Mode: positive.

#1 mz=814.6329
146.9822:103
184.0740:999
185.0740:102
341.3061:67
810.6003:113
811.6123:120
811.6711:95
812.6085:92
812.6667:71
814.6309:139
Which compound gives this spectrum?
C46H89NO8P+; most likely C46H88NO8P as [M+H]+. No structure assigned. RT 13.0 min.
Peaks: 341.3061 = C21H41O3+; 814.6309 = precursor

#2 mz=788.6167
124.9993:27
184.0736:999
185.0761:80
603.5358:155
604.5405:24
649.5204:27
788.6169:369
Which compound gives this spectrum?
PC 36:1, C44H86NO8P, [M+H]+; phosphatidylcholine by its class-specific fragments. Sum composition; the individual chains are not resolved. RT 13.1 min.
Peaks: 603.5358 = C39H71O4+ (C5H16NO4P lost); 788.6169 = precursor

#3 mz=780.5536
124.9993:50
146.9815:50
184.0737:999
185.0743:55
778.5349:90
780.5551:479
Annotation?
C44H79NO8P+; most likely C44H78NO8P as [M+H]+. No structure assigned. RT 13.1 min.

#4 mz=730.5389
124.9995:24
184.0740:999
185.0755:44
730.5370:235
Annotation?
PC 32:2, C40H76NO8P, [M+H]+; phosphatidylcholine by its class-specific fragments. RT 13.1 min.

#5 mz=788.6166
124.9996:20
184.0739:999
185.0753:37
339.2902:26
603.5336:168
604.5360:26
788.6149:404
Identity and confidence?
Level 3: PC 36:1 | C44H86NO8P | [M+H]+. RT 13.1 min.
Peaks: 603.5336 = C39H71O4+ (C5H16NO4P lost); 788.6149 = precursor

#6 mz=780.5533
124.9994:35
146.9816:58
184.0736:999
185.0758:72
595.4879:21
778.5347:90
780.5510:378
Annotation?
C44H79NO8P+; most likely C44H78NO8P as [M+H]+. No structure assigned. RT 13.1 min.

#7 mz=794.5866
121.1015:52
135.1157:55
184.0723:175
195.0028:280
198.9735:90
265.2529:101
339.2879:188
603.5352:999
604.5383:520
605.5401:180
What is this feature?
Level 4: C42H85NO10P+. RT 13.1 min.
Peaks: 121.1015 = C9H13+; 135.1157 = C10H15+; 265.2529 = C18H33O+; 339.2879 = C21H39O3+; 603.5352 = C39H71O4+ (C3H14NO6P lost); 604.5383 = C35H75NO4P+ (C7H10O6 lost)

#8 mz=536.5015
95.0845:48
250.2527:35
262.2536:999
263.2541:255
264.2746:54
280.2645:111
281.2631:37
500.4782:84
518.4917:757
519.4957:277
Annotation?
C34H66NO3+; most likely C34H65NO3 as [M+H]+. No structure assigned. RT 13.1 min.
Peaks: 95.0845 = C7H11+; 262.2536 = C18H32N+; 280.2645 = C18H34NO+; 500.4782 = C34H62NO+ (2 H2O lost); 518.4917 = C34H64NO2+ (H2O lost)

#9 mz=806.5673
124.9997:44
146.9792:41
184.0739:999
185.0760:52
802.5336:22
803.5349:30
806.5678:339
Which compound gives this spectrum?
C46H81NO8P+; most likely C46H80NO8P as [M+H]+. No structure assigned. RT 13.1 min.

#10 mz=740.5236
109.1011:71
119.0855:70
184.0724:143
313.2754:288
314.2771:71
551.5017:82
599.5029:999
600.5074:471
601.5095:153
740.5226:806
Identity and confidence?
The ion is C41H75NO8P+. RT 13.3 min.
Peaks: 109.1011 = C8H13+; 119.0855 = C9H11+; 313.2754 = C19H37O3+; 551.5017 = C35H67O4+ (C6H8NO4P lost); 599.5029 = C39H67O4+ (C2H8NO4P lost); 740.5226 = precursor

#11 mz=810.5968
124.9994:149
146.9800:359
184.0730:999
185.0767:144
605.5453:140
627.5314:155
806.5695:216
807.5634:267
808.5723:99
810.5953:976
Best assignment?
C46H85NO8P+; most likely C46H84NO8P as [M+H]+. No structure assigned. RT 13.3 min.

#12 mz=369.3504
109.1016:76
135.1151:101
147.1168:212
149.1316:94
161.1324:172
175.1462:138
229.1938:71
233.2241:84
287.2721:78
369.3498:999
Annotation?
The ion is C27H45+. RT 13.3 min.
Candidates, with the chance of each: 5-beta-cholestan-3-beta,6-beta-diol, CC(C)CCCC(C)C1CCC2C3CC(O)C4CC(O)CCC4(C)C3CCC12C as [M+H-2H2O]+, p=0.07; Cholesterol, CC(C)CCCC(C)C1CCC2C3CC=C4CC(O)CCC4(C)C3CCC12C as [M+H-H2O]+, p=0.03; none of these, p=0.90
Peaks: 109.1016 = C8H13+; 147.1168 = C11H15+; 149.1316 = C11H17+; 161.1324 = C12H17+; 229.1938 = C17H25+ (C10H20 lost); 233.2241 = C17H29+ (C10H16 lost); 287.2721 = C21H35+ (C6H10 lost); 369.3498 = precursor

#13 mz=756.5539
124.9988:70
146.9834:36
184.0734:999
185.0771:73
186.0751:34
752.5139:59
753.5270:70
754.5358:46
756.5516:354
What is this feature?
C42H79NO8P+; most likely C42H78NO8P as [M+H]+. No structure assigned. RT 13.4 min.

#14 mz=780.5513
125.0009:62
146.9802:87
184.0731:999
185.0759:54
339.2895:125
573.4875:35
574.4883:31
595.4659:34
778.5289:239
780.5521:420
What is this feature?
C44H79NO8P+; most likely C44H78NO8P as [M+H]+. No structure assigned. RT 13.4 min.
Peaks: 339.2895 = C21H39O3+; 780.5521 = precursor

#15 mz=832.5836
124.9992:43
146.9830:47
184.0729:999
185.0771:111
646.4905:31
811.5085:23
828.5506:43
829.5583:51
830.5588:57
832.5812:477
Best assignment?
The ion is C46H84NNaO8P+. Class: Glycerophospholipids. This ion alone may not settle the call. RT 13.4 min.

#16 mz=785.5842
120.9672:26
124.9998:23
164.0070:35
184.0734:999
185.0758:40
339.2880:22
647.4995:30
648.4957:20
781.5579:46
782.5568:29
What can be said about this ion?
Unknown. RT 13.4 min.

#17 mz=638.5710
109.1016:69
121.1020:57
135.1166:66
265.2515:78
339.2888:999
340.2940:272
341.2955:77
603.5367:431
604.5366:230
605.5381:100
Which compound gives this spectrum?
Fragments are those of a diacylglycerol. Mass fits DG 18:1_18:1, C39H72O5, as [M+NH4]+. RT 13.5 min.
Peaks: 109.1016 = C8H13+; 121.1020 = C9H13+; 135.1166 = C10H15+; 265.2515 = C18H33O+; 339.2888 = C21H39O3+; 603.5367 = C39H71O4+ (H2O + NH3 lost)

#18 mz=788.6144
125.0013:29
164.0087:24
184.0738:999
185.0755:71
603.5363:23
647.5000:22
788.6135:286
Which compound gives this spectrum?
Level 3: PC 36:1 | C44H86NO8P | [M+H]+. RT 13.6 min.

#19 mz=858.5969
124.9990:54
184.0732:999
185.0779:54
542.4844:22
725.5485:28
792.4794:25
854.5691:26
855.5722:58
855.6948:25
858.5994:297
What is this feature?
Lipid: PC 42:8 (C50H84NO8P, [M+H]+). Sum composition; the individual chains are not resolved. RT 13.6 min.

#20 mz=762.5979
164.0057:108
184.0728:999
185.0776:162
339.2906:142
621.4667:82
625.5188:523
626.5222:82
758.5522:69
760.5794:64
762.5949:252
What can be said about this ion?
Lipid: PC 34:0 (C42H84NO8P, [M+H]+). Sum composition; the individual chains are not resolved. RT 13.6 min.
Peaks: 339.2906 = C21H39O3+; 762.5949 = precursor

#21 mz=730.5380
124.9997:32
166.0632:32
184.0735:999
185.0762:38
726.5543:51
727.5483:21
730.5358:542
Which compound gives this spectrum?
PC 32:2, C40H76NO8P, [M+H]+; phosphatidylcholine by its class-specific fragments. RT 13.6 min.

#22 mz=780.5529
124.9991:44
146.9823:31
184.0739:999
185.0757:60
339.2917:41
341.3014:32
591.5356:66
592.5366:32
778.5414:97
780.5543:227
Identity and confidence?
C44H79NO8P+; most likely C44H78NO8P as [M+H]+. No structure assigned. RT 13.6 min.
Peaks: 339.2917 = C21H39O3+; 591.5356 = C38H71O4+ (C6H8NO4P lost); 780.5543 = precursor

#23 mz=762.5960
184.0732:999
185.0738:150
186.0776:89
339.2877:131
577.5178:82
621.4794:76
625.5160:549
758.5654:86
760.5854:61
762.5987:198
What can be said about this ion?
[M+H]+ of PC 34:0, C42H84NO8P (rule-based lipid annotation). RT 13.6 min.
Peaks: 339.2877 = C21H39O3+; 577.5178 = C37H69O4+ (C5H16NO4P lost); 621.4794 = C34H70O7P+ (C8H15NO lost); 762.5987 = precursor

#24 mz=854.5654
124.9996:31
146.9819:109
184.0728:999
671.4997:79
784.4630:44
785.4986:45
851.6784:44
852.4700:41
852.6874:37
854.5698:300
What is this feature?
The ion is C48H82NNaO8P+. This ion alone may not settle the call. RT 13.6 min.

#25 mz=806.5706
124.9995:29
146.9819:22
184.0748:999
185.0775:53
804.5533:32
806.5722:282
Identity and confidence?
C46H81NO8P+; most likely C46H80NO8P as [M+H]+. No structure assigned. RT 13.6 min.

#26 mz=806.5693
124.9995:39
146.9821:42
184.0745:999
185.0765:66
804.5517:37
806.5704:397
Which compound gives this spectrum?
C46H81NO8P+; most likely C46H80NO8P as [M+H]+. No structure assigned. RT 13.7 min.

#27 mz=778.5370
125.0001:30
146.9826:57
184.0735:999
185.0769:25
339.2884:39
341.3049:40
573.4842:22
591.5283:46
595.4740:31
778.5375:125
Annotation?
Lipid PC 36:6 (C44H76NO8P, [M+H]+); chains and positions are not fixed. RT 13.7 min.
Peaks: 341.3049 = C21H41O3+; 778.5375 = precursor

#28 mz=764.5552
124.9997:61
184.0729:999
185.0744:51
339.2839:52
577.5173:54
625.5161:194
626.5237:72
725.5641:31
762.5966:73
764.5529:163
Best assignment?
Lipid: PC O-36:6 (C44H78NO7P, [M+H]+). Only the total of carbons and double bonds is known. RT 13.7 min.
Peaks: 577.5173 = C37H69O4+ (C7H10NO3P lost); 626.5237 = C37H73NO4P+ (C7H6O3 lost); 764.5529 = precursor

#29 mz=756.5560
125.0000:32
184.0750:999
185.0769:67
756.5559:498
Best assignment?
C42H79NO8P+; most likely C42H78NO8P as [M+H]+. No structure assigned. RT 13.8 min.

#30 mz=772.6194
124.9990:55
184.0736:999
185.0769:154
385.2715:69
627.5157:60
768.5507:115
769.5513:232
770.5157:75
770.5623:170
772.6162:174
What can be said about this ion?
C44H87NO7P+; most likely C44H86NO7P as [M+H]+. No structure assigned. RT 13.8 min.

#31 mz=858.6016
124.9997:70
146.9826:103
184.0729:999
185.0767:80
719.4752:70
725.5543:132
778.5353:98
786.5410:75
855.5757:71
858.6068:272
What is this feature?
Lipid PC 42:8 (C50H84NO8P, [M+H]+); chains and positions are not fixed. RT 13.8 min.
Peaks: 778.5353 = C44H77NO8P+ (C6H8 lost); 786.5410 = C46H77NO7P+ (C4H8O lost); 858.6068 = precursor

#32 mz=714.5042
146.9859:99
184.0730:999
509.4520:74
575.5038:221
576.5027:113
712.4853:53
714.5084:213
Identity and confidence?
The ion is C37H74NNaO8P+. This ion alone may not settle the call. RT 13.8 min.
Peaks: 575.5038 = C35H68NaO4+ (C2H6NO4P lost); 576.5027 = C36H66NO4+ (CH8NaO4P lost); 714.5084 = precursor

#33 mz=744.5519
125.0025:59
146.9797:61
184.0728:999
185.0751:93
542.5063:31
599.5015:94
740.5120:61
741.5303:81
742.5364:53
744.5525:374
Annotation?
C41H79NO8P+; most likely C41H78NO8P as [M+H]+. No structure assigned. RT 13.9 min.

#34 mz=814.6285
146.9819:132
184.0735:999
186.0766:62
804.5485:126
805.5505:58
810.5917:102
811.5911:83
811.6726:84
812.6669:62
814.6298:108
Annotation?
C46H89NO8P+; most likely C46H88NO8P as [M+H]+. No structure assigned. RT 13.9 min.

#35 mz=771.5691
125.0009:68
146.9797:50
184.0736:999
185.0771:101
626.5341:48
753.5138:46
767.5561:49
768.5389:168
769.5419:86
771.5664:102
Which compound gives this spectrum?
No annotation. RT 13.9 min.

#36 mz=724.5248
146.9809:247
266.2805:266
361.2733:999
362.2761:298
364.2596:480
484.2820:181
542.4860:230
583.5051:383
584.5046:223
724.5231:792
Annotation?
The ion is C41H75NO7P+. RT 13.9 min.
Peaks: 361.2733 = C23H37O3+; 364.2596 = C18H39NO4P+; 484.2820 = C25H43NO6P+; 583.5051 = C39H67O3+ (C2H8NO4P lost); 584.5046 = C38H66NO3+ (C3H9O4P lost); 724.5231 = precursor

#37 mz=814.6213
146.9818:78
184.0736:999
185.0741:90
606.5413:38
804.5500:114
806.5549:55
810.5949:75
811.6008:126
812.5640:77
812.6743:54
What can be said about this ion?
C46H89NO8P+; most likely C46H88NO8P as [M+H]+. No structure assigned. RT 13.9 min.

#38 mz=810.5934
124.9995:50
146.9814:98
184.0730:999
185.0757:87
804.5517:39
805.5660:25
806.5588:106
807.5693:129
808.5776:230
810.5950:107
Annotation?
C46H85NO8P+; most likely C46H84NO8P as [M+H]+. No structure assigned. Class: Glycerophospholipids. RT 14.0 min.

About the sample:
Organism or sample type: Homo sapiens
Mass spectrometer: maXis
This injection: extract: ethyl acetate:methanol:water 2:2:1; material: lung tissue; clinical group: cystic fibrosis
Dataset: Cystic Fibrosis Human lung tissue
